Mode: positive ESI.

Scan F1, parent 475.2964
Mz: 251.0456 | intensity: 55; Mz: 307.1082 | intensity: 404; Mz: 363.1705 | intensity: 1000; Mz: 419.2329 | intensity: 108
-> C28H44O4P+; most likely C28H43O4P as [M+H]+. No structure assigned. Confidence 0.99. RT = 20.9 min.
Ranked candidates for C28H43O4P [M+H]+: bis(2,4-ditert-butylphenyl) hydrogen phosphate, CC(C)(C)c1ccc(OP(=O)(O)Oc2ccc(C(C)(C)C)cc2C(C)(C)C)c(C(C)(C)C)c1: 0.56 | not listed: 0.44
Peak formulas, by exact mass: 251.0456: C12H12O4P+ | 307.1082: C16H20O4P+ | 363.1705: C20H28O4P+ | 419.2329: C24H36O4P+

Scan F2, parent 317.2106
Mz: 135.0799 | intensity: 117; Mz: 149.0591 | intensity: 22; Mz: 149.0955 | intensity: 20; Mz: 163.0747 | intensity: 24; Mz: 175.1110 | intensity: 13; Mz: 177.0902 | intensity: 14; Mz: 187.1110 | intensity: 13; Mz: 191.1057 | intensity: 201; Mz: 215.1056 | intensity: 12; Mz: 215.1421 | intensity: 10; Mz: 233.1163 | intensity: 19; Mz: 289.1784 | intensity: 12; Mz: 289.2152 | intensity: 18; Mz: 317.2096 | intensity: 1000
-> The ion is C20H29O3+. Confidence 0.99. RT = 21.5 min.
Peak formulas, by exact mass: 135.0799: C9H11O+ | 149.0591: C9H9O2+ | 149.0955: C10H13O+ | 163.0747: C10H11O2+ | 175.1110: C12H15O+ | 177.0902: C11H13O2+ | 187.1110: C13H15O+ | 191.1057: C12H15O2+ | 215.1056: C14H15O2+ | 215.1421: C15H19O+ | 233.1163: C14H17O3+ | 289.1784: C18H25O3+ | 289.2152: C19H29O2+ | 317.2096: C20H29O3+ precursor

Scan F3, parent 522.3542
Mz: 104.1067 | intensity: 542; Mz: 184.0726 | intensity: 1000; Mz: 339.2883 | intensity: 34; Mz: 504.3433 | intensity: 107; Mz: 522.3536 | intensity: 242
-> Fragments are those of a lysophosphatidylcholine. Mass fits LPC 18:1, C26H52NO7P, as [M+H]+. RT = 21.9 min.
Peak formulas, by exact mass: 104.1067: C5H14NO+ | 184.0726: C5H15NO4P+ | 504.3433: C26H51NO6P+ | 522.3536: C26H53NO7P+ precursor

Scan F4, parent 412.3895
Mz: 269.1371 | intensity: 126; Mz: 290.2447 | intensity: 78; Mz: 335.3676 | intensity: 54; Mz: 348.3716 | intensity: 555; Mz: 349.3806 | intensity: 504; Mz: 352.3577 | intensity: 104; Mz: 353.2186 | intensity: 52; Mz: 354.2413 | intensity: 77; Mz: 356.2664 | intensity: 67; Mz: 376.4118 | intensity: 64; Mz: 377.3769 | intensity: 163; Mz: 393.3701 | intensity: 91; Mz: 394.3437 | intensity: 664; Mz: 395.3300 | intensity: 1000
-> Unknown. RT = 22.1 min

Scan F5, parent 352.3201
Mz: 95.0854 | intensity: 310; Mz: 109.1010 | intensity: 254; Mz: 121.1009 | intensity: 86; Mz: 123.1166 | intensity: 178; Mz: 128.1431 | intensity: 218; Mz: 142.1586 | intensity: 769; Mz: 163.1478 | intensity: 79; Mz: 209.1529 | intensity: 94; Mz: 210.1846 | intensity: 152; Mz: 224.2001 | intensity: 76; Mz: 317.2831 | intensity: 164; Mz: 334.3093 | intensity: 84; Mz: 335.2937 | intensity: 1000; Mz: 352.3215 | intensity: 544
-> The ion is C22H42NO2+. Confidence 0.95. RT = 22.2 min.
Peak formulas, by exact mass: 95.0854: C7H11+ | 109.1010: C8H13+ | 121.1009: C9H13+ | 123.1166: C9H15+ | 128.1431: C8H18N+ | 142.1586: C9H20N+ | 163.1478: C12H19+ | 209.1529: C13H21O2+ | 210.1846: C13H24NO+ | 224.2001: C14H26NO+ | 317.2831: C22H37O+ | 334.3093: C22H40NO+ | 335.2937: C22H39O2+ | 352.3215: C22H42NO2+ precursor

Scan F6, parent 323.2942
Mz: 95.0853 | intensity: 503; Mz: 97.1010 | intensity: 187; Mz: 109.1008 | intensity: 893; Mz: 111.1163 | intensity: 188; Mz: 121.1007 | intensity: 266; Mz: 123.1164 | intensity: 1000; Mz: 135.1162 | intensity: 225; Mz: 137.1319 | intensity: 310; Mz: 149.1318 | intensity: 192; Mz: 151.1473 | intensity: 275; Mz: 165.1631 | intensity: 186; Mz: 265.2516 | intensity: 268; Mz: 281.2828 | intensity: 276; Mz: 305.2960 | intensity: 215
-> The ion is C21H39O2+. Confidence 1.00. RT = 22.6 min.
Peak formulas, by exact mass: 95.0853: C7H11+ | 97.1010: C7H13+ | 109.1008: C8H13+ | 111.1163: C8H15+ | 121.1007: C9H13+ | 123.1164: C9H15+ | 135.1162: C10H15+ | 137.1319: C10H17+ | 149.1318: C11H17+ | 151.1473: C11H19+ | 165.1631: C12H21+ | 265.2516: C18H33O+ | 281.2828: C19H37O+

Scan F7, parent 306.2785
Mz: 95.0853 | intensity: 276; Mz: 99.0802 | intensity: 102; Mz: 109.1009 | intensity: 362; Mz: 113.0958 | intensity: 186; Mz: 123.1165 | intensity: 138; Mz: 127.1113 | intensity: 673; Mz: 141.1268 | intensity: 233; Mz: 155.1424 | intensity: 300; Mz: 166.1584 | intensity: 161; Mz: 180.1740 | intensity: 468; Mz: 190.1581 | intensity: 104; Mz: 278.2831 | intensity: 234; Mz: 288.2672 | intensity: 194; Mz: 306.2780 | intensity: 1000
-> The ion is C20H36NO+. Confidence 0.98. RT = 22.6 min.
Peak formulas, by exact mass: 95.0853: C7H11+ | 99.0802: C6H11O+ | 109.1009: C8H13+ | 113.0958: C7H13O+ | 123.1165: C9H15+ | 127.1113: C8H15O+ | 141.1268: C9H17O+ | 155.1424: C10H19O+ | 166.1584: C11H20N+ | 180.1740: C12H22N+ | 190.1581: C13H20N+ | 278.2831: C19H36N+ | 288.2672: C20H34N+ | 306.2780: C20H36NO+ precursor

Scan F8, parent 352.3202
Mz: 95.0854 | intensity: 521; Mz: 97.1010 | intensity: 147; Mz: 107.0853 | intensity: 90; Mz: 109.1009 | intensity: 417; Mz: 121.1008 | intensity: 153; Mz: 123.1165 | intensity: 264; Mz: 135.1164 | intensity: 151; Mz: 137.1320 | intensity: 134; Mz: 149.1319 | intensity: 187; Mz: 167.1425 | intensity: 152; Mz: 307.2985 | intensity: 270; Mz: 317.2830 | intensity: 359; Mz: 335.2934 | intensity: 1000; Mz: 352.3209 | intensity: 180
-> The ion is C22H42NO2+. Confidence 0.99. RT = 23.2 min.
Peak formulas, by exact mass: 95.0854: C7H11+ | 97.1010: C7H13+ | 107.0853: C8H11+ | 109.1009: C8H13+ | 121.1008: C9H13+ | 123.1165: C9H15+ | 135.1164: C10H15+ | 137.1320: C10H17+ | 149.1319: C11H17+ | 167.1425: C11H19O+ | 307.2985: C21H39O+ | 317.2830: C22H37O+ | 335.2934: C22H39O2+ | 352.3209: C22H42NO2+ precursor

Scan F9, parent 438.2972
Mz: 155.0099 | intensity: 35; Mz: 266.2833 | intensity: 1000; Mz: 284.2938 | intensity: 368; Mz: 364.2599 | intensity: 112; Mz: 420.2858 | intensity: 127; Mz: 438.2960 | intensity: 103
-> Lipid LPE O-16:1 (C21H44NO6P, [M+H]+), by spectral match. RT = 23.4 min.
Peak formulas, by exact mass: 155.0099: C3H8O5P+ | 266.2833: C18H36N+ | 284.2938: C18H38NO+ | 364.2599: C18H39NO4P+ | 420.2858: C21H43NO5P+ | 438.2960: C21H45NO6P+ precursor

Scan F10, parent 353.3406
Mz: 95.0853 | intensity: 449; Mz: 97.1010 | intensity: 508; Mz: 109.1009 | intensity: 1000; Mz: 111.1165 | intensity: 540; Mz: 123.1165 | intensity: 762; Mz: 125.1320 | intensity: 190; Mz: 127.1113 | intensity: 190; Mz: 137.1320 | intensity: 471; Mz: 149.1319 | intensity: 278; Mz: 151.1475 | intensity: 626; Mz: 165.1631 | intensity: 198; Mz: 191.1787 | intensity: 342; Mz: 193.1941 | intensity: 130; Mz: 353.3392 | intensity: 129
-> C23H45O2+; most likely C23H44O2 as [M+H]+. No structure assigned. Confidence 0.93. RT = 25.0 min.
Peak formulas, by exact mass: 95.0853: C7H11+ | 97.1010: C7H13+ | 109.1009: C8H13+ | 111.1165: C8H15+ | 123.1165: C9H15+ | 125.1320: C9H17+ | 127.1113: C8H15O+ | 137.1320: C10H17+ | 149.1319: C11H17+ | 151.1475: C11H19+ | 165.1631: C12H21+ | 191.1787: C14H23+ | 193.1941: C14H25+ | 353.3392: C23H45O2+ precursor

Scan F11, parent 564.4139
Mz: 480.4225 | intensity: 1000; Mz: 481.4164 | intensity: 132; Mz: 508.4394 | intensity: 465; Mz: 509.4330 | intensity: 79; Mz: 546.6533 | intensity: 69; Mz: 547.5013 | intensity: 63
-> Unknown. RT = 25.2 min

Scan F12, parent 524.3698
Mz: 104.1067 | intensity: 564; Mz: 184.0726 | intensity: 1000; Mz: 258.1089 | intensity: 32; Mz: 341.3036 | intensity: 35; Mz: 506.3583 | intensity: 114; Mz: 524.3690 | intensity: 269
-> [M+H]+ of LPC 18:0, C26H54NO7P (rule-based lipid annotation). RT = 25.4 min.
Peak formulas, by exact mass: 104.1067: C5H14NO+ | 184.0726: C5H15NO4P+ | 506.3583: C26H53NO6P+ | 524.3690: C26H55NO7P+ precursor

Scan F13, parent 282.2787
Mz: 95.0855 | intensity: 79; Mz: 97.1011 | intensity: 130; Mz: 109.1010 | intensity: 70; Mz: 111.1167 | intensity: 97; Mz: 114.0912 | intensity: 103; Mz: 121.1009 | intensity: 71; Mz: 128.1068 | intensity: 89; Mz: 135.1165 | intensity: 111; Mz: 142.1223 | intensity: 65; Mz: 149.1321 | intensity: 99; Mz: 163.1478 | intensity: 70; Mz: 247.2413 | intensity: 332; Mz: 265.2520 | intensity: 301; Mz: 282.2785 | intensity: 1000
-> FA 18:1 amide, C18H35NO, [M+H]+ (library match). The chain is known only by its carbons and double bonds. RT = 26.0 min.
Peak formulas, by exact mass: 95.0855: C7H11+ | 97.1011: C7H13+ | 109.1010: C8H13+ | 111.1167: C8H15+ | 114.0912: C6H12NO+ | 121.1009: C9H13+ | 128.1068: C7H14NO+ | 135.1165: C10H15+ | 142.1223: C8H16NO+ | 149.1321: C11H17+ | 247.2413: C18H31+ | 265.2520: C18H33O+ | 282.2785: C18H36NO+ precursor

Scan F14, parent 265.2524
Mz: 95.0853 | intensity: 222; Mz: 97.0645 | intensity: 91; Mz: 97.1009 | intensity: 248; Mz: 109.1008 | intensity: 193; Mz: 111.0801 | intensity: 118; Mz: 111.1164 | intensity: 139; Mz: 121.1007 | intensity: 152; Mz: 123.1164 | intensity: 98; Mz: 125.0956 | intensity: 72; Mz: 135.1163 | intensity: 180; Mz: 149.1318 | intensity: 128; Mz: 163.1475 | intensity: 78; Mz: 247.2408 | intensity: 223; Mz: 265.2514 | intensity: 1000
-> The ion is C18H33O+. Likely class: Fatty Acyls. Confidence 1.00. RT = 26.2 min.
Peak formulas, by exact mass: 95.0853: C7H11+ | 97.0645: C6H9O+ | 97.1009: C7H13+ | 109.1008: C8H13+ | 111.0801: C7H11O+ | 111.1164: C8H15+ | 121.1007: C9H13+ | 123.1164: C9H15+ | 125.0956: C8H13O+ | 135.1163: C10H15+ | 149.1318: C11H17+ | 163.1475: C12H19+ | 247.2408: C18H31+ | 265.2514: C18H33O+ precursor

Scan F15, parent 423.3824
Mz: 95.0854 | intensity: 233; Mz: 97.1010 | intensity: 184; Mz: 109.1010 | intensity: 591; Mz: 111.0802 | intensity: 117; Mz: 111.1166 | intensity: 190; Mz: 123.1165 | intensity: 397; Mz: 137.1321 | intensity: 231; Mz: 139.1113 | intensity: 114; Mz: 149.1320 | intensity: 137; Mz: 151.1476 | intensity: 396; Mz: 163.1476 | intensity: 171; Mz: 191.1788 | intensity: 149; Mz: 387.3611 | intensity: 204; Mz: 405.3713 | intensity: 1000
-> The ion is C27H51O3+. Confidence 0.93. RT = 26.6 min.
Peak formulas, by exact mass: 95.0854: C7H11+ | 97.1010: C7H13+ | 109.1010: C8H13+ | 111.0802: C7H11O+ | 111.1166: C8H15+ | 123.1165: C9H15+ | 137.1321: C10H17+ | 139.1113: C9H15O+ | 149.1320: C11H17+ | 151.1476: C11H19+ | 163.1476: C12H19+ | 191.1788: C14H23+ | 387.3611: C27H47O+ | 405.3713: C27H49O2+

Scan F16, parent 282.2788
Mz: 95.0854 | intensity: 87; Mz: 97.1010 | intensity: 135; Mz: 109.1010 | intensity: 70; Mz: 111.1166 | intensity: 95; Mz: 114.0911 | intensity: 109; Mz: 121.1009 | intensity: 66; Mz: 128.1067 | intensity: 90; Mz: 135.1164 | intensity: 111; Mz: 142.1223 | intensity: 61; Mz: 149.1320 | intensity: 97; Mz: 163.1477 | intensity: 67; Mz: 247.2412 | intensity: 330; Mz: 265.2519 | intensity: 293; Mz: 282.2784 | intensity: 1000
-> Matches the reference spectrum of FA 18:1 amide: C18H35NO, ion [M+H]+. Double-bond position and branching are not determined. RT = 27.0 min.
Peak formulas, by exact mass: 95.0854: C7H11+ | 97.1010: C7H13+ | 109.1010: C8H13+ | 111.1166: C8H15+ | 114.0911: C6H12NO+ | 121.1009: C9H13+ | 128.1067: C7H14NO+ | 135.1164: C10H15+ | 142.1223: C8H16NO+ | 149.1320: C11H17+ | 247.2412: C18H31+ | 265.2519: C18H33O+ | 282.2784: C18H36NO+ precursor

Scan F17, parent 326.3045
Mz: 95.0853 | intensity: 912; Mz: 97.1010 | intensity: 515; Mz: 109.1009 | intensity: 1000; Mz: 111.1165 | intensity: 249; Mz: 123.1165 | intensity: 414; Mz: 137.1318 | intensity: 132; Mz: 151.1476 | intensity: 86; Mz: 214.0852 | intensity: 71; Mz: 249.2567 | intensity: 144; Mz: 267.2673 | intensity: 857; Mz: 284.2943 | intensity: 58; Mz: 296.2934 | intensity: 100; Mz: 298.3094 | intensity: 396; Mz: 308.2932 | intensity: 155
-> C20H40NO2+; most likely C20H39NO2 as [M+H]+. No structure assigned. Confidence 0.96. RT = 27.2 min.
Ranked candidates for C20H39NO2 [M+H]+: N-(2-oxoethyl)octadecanamide, CCCCCCCCCCCCCCCCCC(=O)NCC=O: 0.20 | not listed: 0.80
Peak formulas, by exact mass: 95.0853: C7H11+ | 97.1010: C7H13+ | 109.1009: C8H13+ | 111.1165: C8H15+ | 123.1165: C9H15+ | 137.1318: C10H17+ | 151.1476: C11H19+ | 249.2567: C18H33+ | 267.2673: C18H35O+ | 284.2943: C18H38NO+ | 296.2934: C19H38NO+ | 298.3094: C19H40NO+ | 308.2932: C20H38NO+

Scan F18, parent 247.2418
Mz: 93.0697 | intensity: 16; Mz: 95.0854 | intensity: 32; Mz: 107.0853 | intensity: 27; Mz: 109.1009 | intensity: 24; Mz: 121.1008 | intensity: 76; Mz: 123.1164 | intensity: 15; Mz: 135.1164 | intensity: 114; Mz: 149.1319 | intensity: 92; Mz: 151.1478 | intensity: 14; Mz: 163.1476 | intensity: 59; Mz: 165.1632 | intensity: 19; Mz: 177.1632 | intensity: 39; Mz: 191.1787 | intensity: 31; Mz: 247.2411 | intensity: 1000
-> The ion is C18H31+. Confidence 1.00. RT = 27.6 min.
Peak formulas, by exact mass: 93.0697: C7H9+ | 95.0854: C7H11+ | 107.0853: C8H11+ | 109.1009: C8H13+ | 121.1008: C9H13+ | 123.1164: C9H15+ | 135.1164: C10H15+ | 149.1319: C11H17+ | 151.1478: C11H19+ | 163.1476: C12H19+ | 165.1632: C12H21+ | 177.1632: C13H21+ | 191.1787: C14H23+ | 247.2411: C18H31+ precursor

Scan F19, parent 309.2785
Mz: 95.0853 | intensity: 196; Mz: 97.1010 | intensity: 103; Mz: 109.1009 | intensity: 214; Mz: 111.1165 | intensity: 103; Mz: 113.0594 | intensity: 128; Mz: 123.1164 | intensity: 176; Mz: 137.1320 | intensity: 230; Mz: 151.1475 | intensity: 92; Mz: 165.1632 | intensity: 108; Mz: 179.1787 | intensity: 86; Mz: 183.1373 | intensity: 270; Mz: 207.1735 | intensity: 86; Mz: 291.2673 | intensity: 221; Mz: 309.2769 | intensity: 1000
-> The ion is C20H37O2+. Confidence 1.00. RT = 27.7 min.
Peak formulas, by exact mass: 95.0853: C7H11+ | 97.1010: C7H13+ | 109.1009: C8H13+ | 111.1165: C8H15+ | 113.0594: C6H9O2+ | 123.1164: C9H15+ | 137.1320: C10H17+ | 151.1475: C11H19+ | 165.1632: C12H21+ | 179.1787: C13H23+ | 183.1373: C11H19O2+ | 207.1735: C14H23O+ | 291.2673: C20H35O+ | 309.2769: C20H37O2+ precursor

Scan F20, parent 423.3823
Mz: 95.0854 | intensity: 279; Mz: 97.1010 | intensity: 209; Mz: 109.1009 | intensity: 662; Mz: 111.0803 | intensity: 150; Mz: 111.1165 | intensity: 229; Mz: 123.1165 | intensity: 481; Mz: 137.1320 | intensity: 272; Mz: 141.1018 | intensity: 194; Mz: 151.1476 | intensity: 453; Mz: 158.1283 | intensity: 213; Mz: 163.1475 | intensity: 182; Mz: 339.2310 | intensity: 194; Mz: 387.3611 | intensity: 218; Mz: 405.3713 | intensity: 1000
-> The ion is C27H51O3+. Confidence 0.93. RT = 27.7 min.
Peak formulas, by exact mass: 95.0854: C7H11+ | 97.1010: C7H13+ | 109.1009: C8H13+ | 111.0803: C7H11O+ | 111.1165: C8H15+ | 123.1165: C9H15+ | 137.1320: C10H17+ | 151.1476: C11H19+ | 163.1475: C12H19+ | 387.3611: C27H47O+ | 405.3713: C27H49O2+

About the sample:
Species: Homo sapiens
Mass spectrometer: LTQ Orbitrap Velos
Run details: treatment: mock infection (control); material: primary lung fibroblasts; time: 0 h; method: lipidomics LC-MS/MS, HSST3 column, positive mode
Study: Primary human fibroblasts Lipidome response to an icMERS coronavirus (GNPS)
